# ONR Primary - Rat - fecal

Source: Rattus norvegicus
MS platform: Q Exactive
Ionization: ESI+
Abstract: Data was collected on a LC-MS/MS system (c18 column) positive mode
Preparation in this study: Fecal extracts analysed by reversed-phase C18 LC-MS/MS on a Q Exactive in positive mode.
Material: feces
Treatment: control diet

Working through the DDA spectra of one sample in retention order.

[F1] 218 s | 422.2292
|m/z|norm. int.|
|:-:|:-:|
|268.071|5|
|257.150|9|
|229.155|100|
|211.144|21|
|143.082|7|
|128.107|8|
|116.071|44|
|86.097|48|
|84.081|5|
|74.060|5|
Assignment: Likely formula C21H31N3O6 ([M+H]+, ion C21H32N3O6+). Likely class: Carboxylic acids and derivatives.
Peak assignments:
74.060: C3H8NO+
84.081: C5H10N+
86.097: C5H12N+
116.071: C5H10NO2+
128.107: C7H14NO+
143.082: C6H11N2O2+
211.144: C11H19N2O2+
229.155: C11H21N2O3+
257.150: C12H21N2O4+

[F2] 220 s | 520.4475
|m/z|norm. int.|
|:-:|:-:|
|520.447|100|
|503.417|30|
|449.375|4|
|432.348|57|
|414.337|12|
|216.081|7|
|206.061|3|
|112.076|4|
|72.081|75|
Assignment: Likely formula C31H57N3O3 ([M+H]+, ion C31H58N3O3+). Likely class: Steroids and steroid derivatives.
Peak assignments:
72.081: C4H10N+
112.076: C6H10NO+
432.348: C27H46NO3+
449.375: C27H49N2O3+
520.447: C31H58N3O3+ (precursor)
Structure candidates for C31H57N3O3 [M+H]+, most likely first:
CC(CCC(=O)NCCCNCCCCN)C1CCC2C3CC(O)C4CC(O)CCC4(C)C3CCC12C (in silico), p=13%
CC(CCC(=O)NCCCCNCCCN)C1CCC2C3CCC4CC(O)CCC4(C)C3CC(O)C12C (in silico), p=6%
CC(CCC(=O)NCCCNCCCCN)C1CCC2C3C(O)CC4CC(O)CCC4(C)C3CCC12C (in silico), p=3%
not listed, p=78%

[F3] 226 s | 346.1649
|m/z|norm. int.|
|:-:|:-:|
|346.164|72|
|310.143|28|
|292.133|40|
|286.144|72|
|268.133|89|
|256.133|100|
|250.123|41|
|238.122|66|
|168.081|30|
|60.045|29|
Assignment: Likely formula C19H23NO5 ([M+H]+, ion C19H24NO5+).
Peak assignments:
60.045: C2H6NO+
168.081: C12H10N+
238.122: C16H16NO+
250.123: C17H16NO+
256.133: C16H18NO2+
268.133: C17H18NO2+
286.144: C17H20NO3+
292.133: C19H18NO2+
310.143: C19H20NO3+
346.164: C19H24NO5+ (precursor)

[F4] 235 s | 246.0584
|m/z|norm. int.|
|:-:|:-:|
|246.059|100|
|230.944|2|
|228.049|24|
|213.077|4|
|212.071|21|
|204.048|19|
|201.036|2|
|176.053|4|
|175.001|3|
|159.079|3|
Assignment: Likely formula C13H11NO2S ([M+H]+, ion C13H12NO2S+).
Peak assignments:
176.053: C10H10NS+
204.048: C11H10NOS+
212.071: C13H10NO2+
228.049: C13H10NOS+
246.059: C13H12NO2S+ (precursor)

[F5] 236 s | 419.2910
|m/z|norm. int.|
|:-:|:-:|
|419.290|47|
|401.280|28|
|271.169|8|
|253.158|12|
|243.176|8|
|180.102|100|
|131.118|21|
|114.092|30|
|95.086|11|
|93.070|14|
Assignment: Composition C24H39N2O4+; not identified further.
Peak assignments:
93.070: C7H9+
95.086: C7H11+
114.092: C6H12NO+
131.118: C6H15N2O+
180.102: C10H14NO2+
271.169: C18H23O2+
401.280: C24H37N2O3+
419.290: C24H39N2O4+ (precursor)

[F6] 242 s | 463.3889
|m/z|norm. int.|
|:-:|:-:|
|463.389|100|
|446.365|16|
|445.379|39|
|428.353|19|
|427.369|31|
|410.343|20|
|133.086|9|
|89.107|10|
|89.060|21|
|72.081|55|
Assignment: Likely formula C28H50N2O3 ([M+H]+, ion C28H51N2O3+). Likely class: Steroids and steroid derivatives.
Peak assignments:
72.081: C4H10N+
89.107: C4H13N2+
410.343: C28H44NO+
427.369: C28H47N2O+
428.353: C28H46NO2+
445.379: C28H49N2O2+
463.389: C28H51N2O3+ (precursor)

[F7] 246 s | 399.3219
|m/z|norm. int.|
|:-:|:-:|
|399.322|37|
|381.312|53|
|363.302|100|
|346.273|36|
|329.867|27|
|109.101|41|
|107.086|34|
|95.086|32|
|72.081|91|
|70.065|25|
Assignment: Likely formula C22H42N2O4 ([M+H]+, ion C22H43N2O4+).
Peak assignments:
70.065: C4H8N+
72.081: C4H10N+
95.086: C7H11+
107.086: C8H11+
109.101: C8H13+
363.302: C22H39N2O2+
381.312: C22H41N2O3+
399.322: C22H43N2O4+ (precursor)

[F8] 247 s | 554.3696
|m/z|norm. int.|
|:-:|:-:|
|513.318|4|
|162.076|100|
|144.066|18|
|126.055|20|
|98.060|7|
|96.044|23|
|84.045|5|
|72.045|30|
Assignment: Likely formula C30H51NO8 ([M+H]+, ion C30H52NO8+). Likely class: Steroids and steroid derivatives.
Peak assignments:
72.045: C3H6NO+
84.045: C4H6NO+
96.044: C5H6NO+
98.060: C5H8NO+
126.055: C6H8NO2+
144.066: C6H10NO3+
162.076: C6H12NO4+

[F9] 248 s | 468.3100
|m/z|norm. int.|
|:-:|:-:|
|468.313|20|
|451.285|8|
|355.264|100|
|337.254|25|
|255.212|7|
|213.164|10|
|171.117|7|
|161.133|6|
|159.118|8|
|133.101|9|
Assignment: Tentative composition C29H42NO4+. This ion alone may not settle the call.
Peak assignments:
133.101: C10H13+
159.118: C12H15+
161.133: C12H17+
171.117: C13H15+
213.164: C16H21+
255.212: C19H27+
337.254: C24H33O+
355.264: C24H35O2+
451.285: C29H39O4+
468.313: C29H42NO4+ (precursor)

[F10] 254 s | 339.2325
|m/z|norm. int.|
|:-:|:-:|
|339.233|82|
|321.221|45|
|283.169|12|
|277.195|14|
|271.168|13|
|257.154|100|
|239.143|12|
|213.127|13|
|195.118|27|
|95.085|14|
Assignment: Tentative composition C23H31O2+.
Peak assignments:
95.085: C7H11+
195.118: C15H15+
213.127: C15H17O+
239.143: C17H19O+
257.154: C17H21O2+
277.195: C21H25+
283.169: C19H23O2+
321.221: C23H29O+
339.233: C23H31O2+ (precursor)

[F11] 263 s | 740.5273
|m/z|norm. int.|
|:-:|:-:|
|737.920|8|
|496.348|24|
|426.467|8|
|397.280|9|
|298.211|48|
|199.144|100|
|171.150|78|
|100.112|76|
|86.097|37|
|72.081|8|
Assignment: Likely formula C37H69N7O8 ([M+H]+, ion C37H70N7O8+).
Peak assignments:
72.081: C4H10N+
86.097: C5H12N+
100.112: C6H14N+
171.150: C9H19N2O+
199.144: C10H19N2O2+
298.211: C13H26N6O2+•
426.467: C28H60NO+
496.348: C25H46N5O5+

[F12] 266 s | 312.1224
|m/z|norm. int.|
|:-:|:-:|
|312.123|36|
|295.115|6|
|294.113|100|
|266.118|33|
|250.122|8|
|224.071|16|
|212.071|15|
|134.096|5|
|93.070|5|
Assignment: Likely formula C18H17NO4 ([M+H]+, ion C18H18NO4+).
Peak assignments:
93.070: C7H9+
134.096: C9H12N+
212.071: C13H10NO2+
224.071: C14H10NO2+
266.118: C17H16NO2+
294.113: C18H16NO3+
312.123: C18H18NO4+ (precursor)

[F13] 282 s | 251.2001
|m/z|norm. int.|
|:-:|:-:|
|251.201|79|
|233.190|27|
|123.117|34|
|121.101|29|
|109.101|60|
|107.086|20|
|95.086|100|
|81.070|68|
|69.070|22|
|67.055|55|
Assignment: Composition C16H27O2+; not identified further. Likely class: Fatty Acyls.
Peak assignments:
67.055: C5H7+
69.070: C5H9+
81.070: C6H9+
95.086: C7H11+
107.086: C8H11+
109.101: C8H13+
121.101: C9H13+
123.117: C9H15+
233.190: C16H25O+
251.201: C16H27O2+ (precursor)

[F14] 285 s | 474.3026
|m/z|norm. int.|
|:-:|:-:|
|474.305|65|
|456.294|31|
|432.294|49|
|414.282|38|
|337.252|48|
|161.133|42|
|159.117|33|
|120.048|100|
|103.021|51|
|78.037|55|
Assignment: Tentative composition C28H44NO3S+.
Peak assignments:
78.037: C2H8NS+
103.021: C4H7OS+
120.048: C4H10NOS+
159.117: C12H15+
161.133: C12H17+
337.252: C24H33O+
414.282: C26H40NOS+
432.294: C26H42NO2S+
456.294: C28H42NO2S+
474.305: C28H44NO3S+ (precursor)

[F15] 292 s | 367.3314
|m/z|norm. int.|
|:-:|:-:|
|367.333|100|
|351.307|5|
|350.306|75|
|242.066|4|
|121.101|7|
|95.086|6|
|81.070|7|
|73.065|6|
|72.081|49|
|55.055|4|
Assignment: Composition C22H43N2O2+; not identified further.
Peak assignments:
55.055: C4H7+
72.081: C4H10N+
73.065: C4H9O+
81.070: C6H9+
95.086: C7H11+
121.101: C9H13+
350.306: C22H40NO2+
367.333: C22H43N2O2+ (precursor)

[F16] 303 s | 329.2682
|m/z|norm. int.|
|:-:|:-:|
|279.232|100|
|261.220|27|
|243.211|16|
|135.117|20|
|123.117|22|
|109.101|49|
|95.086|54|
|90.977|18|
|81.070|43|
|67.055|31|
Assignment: Likely formula C19H36O4 ([M+H]+, ion C19H37O4+).
Peak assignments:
67.055: C5H7+
81.070: C6H9+
95.086: C7H11+
109.101: C8H13+
123.117: C9H15+
135.117: C10H15+
243.211: C18H27+
279.232: C18H31O2+

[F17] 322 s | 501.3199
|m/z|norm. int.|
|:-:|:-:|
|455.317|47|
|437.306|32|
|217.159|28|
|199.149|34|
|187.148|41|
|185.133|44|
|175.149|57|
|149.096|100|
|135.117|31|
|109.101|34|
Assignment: Likely formula C30H44O6 ([M+H]+, ion C30H45O6+). Likely class: Prenol lipids.
Peak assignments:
109.101: C8H13+
135.117: C10H15+
149.096: C10H13O+
175.149: C13H19+
185.133: C14H17+
187.148: C14H19+
199.149: C15H19+
217.159: C15H21O+
437.306: C29H41O3+
455.317: C29H43O4+
Structure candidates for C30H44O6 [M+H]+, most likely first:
Diospyric acid a, C=C1CCC2(C(=O)O)CCC3(C)C(=CCC4C5(C)CCC(O)C(C)(C(=O)O)C5CCC43C)C2C1(C)O, p=8%
CC1=C(C)C2C3=CCC4C5(C)CC(O)C(O)C(C)(C(=O)O)C5CCC4(C)C3(C)CCC2C(C(=O)O)C1, p=4%
CC1CC(=O)C2(C)CCC3(C)C(=C(O)C(=O)C4C5(C)CCC(O)C(C)(C(=O)O)C5CCC43C)C2C1C, p=4%
CC1(C)C=C2C3=CCC4C5(C)CC(O)C(O)C(C)(C(=O)O)C5CCC4(C)C3(C)CCC2(C(=O)O)CC1, p=3%
not listed, p=81%

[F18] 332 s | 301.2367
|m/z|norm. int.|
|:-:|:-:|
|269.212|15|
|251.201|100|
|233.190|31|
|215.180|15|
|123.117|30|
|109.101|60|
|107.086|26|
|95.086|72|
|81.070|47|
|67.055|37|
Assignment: Likely formula C17H32O4 ([M+H]+, ion C17H33O4+). Likely class: Fatty Acyls.
Peak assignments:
67.055: C5H7+
81.070: C6H9+
95.086: C7H11+
107.086: C8H11+
109.101: C8H13+
123.117: C9H15+
215.180: C16H23+
233.190: C16H25O+
251.201: C16H27O2+
269.212: C16H29O3+
Structure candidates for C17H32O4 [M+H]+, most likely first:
methyl 16-hydroxy-9-oxohexadecanoate, COC(=O)CCCCCCCC(=O)CCCCCCCO, p=49%
methyl 16-hydroxy-8-oxohexadecanoate, COC(=O)CCCCCCC(=O)CCCCCCCCO, p=5%
not listed, p=46%

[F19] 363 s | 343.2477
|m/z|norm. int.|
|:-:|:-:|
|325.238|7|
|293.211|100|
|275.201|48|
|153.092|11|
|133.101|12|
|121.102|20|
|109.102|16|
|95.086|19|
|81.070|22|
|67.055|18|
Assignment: Likely formula C19H34O5 ([M+H]+, ion C19H35O5+).
Peak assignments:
67.055: C5H7+
81.070: C6H9+
95.086: C7H11+
109.102: C8H13+
121.102: C9H13+
133.101: C10H13+
153.092: C9H13O2+
275.201: C18H27O2+
293.211: C18H29O3+
325.238: C19H33O4+
Structure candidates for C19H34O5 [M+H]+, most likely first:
13-Hydroxy-9-methoxy-10-oxo-11-octadecenoic acid, CCCCCC(O)C=CC(=O)C(CCCCCCCC(=O)O)OC, p=9%
not listed, p=91%

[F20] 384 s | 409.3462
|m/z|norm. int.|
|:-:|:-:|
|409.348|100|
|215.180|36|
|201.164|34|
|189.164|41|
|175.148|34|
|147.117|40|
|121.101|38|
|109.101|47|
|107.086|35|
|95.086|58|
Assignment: Composition C29H45O+; not identified further.
Peak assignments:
95.086: C7H11+
107.086: C8H11+
109.101: C8H13+
121.101: C9H13+
147.117: C11H15+
175.148: C13H19+
189.164: C14H21+
201.164: C15H21+
215.180: C16H23+
409.348: C29H45O+ (precursor)

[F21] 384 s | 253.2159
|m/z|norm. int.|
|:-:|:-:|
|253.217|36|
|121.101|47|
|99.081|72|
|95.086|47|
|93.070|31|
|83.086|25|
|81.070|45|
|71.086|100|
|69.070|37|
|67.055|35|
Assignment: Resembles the [M+H-H2O]+ spectrum of FA 18:2;O (m/z 279.2319); the precursor differs by -C2H2. 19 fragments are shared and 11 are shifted. Ion formula C16H29O2+. Treat the relationship as a lead only.
Peak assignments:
67.055: C5H7+
69.070: C5H9+
71.086: C5H11+
81.070: C6H9+
83.086: C6H11+
93.070: C7H9+
95.086: C7H11+
99.081: C6H11O+
121.101: C9H13+
253.217: C16H29O2+ (precursor)

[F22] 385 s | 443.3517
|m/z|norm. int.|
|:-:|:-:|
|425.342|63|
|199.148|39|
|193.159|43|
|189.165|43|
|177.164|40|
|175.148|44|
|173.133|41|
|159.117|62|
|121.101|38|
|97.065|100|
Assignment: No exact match. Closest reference: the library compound, C=C(C)C1CCC2(C(=O)O)CCC3(C)C(CCC4C5(C)CCC(=O)C(C)(C)C5C(O)CC43C)C12 ([M+H]+ 471.3469), shifted by -27.9949 (-CO). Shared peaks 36, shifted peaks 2. Ion C29H47O3+, neutral C29H46O3. The formula is firmer than the structure.
Peak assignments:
121.101: C9H13+
159.117: C12H15+
173.133: C13H17+
175.148: C13H19+
177.164: C13H21+
189.165: C14H21+
193.159: C13H21O+
199.148: C15H19+
425.342: C29H45O2+

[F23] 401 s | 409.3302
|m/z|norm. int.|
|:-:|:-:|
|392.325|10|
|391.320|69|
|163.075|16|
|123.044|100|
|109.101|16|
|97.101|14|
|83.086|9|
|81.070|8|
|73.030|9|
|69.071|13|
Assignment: Likely formula C25H44O4 ([M+H]+, ion C25H45O4+). Likely class: Fatty Acyls.
Peak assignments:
69.071: C5H9+
81.070: C6H9+
83.086: C6H11+
97.101: C7H13+
109.101: C8H13+
123.044: C7H7O2+
163.075: C10H11O2+
391.320: C25H43O3+

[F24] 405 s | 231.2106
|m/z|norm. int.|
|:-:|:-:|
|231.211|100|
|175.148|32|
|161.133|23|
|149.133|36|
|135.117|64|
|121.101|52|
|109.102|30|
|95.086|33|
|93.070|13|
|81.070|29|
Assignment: Composition C17H27+; not identified further.
Peak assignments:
81.070: C6H9+
93.070: C7H9+
95.086: C7H11+
109.102: C8H13+
121.101: C9H13+
135.117: C10H15+
149.133: C11H17+
161.133: C12H17+
175.148: C13H19+
231.211: C17H27+ (precursor)

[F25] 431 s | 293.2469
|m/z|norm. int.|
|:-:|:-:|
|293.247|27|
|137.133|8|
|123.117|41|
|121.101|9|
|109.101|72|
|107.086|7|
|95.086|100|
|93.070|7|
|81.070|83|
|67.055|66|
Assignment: Composition C19H33O2+; not identified further. Likely class: Fatty Acyls.
Peak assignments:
67.055: C5H7+
81.070: C6H9+
93.070: C7H9+
95.086: C7H11+
107.086: C8H11+
109.101: C8H13+
121.101: C9H13+
123.117: C9H15+
137.133: C10H17+
293.247: C19H33O2+ (precursor)

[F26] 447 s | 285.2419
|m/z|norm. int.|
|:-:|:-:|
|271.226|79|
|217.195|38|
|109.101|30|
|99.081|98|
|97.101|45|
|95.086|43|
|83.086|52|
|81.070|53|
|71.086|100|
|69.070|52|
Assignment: Level 3: related to the [M+H]+ ion of Methyl 12-hydroxyoctadecanoate, CCCCCCC(O)CCCCCCCCCCC(=O)OC, with -C2H6 (-30.0470 Da). (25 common, 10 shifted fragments) Ion C17H33O3+, neutral C17H32O3. The link is tentative.
Peak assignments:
69.070: C5H9+
71.086: C5H11+
81.070: C6H9+
83.086: C6H11+
95.086: C7H11+
97.101: C7H13+
109.101: C8H13+
217.195: C16H25+

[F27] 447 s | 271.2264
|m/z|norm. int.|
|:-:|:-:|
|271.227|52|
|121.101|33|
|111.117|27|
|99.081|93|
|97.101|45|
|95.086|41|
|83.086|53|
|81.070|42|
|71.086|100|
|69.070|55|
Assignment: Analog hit: FA 18:1;O2 | [M+H-H2O]+ | delta -26.0157 | -C2H2. 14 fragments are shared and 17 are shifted. Ion formula C16H31O3+. The link is tentative. May be an in-source fragment of F26.
Peak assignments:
69.070: C5H9+
71.086: C5H11+
81.070: C6H9+
83.086: C6H11+
95.086: C7H11+
97.101: C7H13+
99.081: C6H11O+
111.117: C8H15+
121.101: C9H13+
271.227: C16H31O3+ (precursor)

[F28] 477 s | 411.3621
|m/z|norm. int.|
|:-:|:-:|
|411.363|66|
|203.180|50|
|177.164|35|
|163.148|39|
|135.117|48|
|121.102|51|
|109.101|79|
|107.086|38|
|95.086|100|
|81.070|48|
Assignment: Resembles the [M+H-H2O]+ spectrum of 24(S)-hydroxycholesterol (CC(C)C(O)CCC(C)C1CCC2C3CC=C4CC(O)CCC4(C)C3CCC12C, m/z 385.3465); the precursor differs by +C2H2. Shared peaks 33, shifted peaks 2. That gives C29H47O+. Likely change: C2H2 more (two carbons and a double bond). The formula is firmer than the structure.
Peak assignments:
81.070: C6H9+
95.086: C7H11+
107.086: C8H11+
109.101: C8H13+
121.102: C9H13+
135.117: C10H15+
163.148: C12H19+
177.164: C13H21+
203.180: C15H23+
411.363: C29H47O+ (precursor)
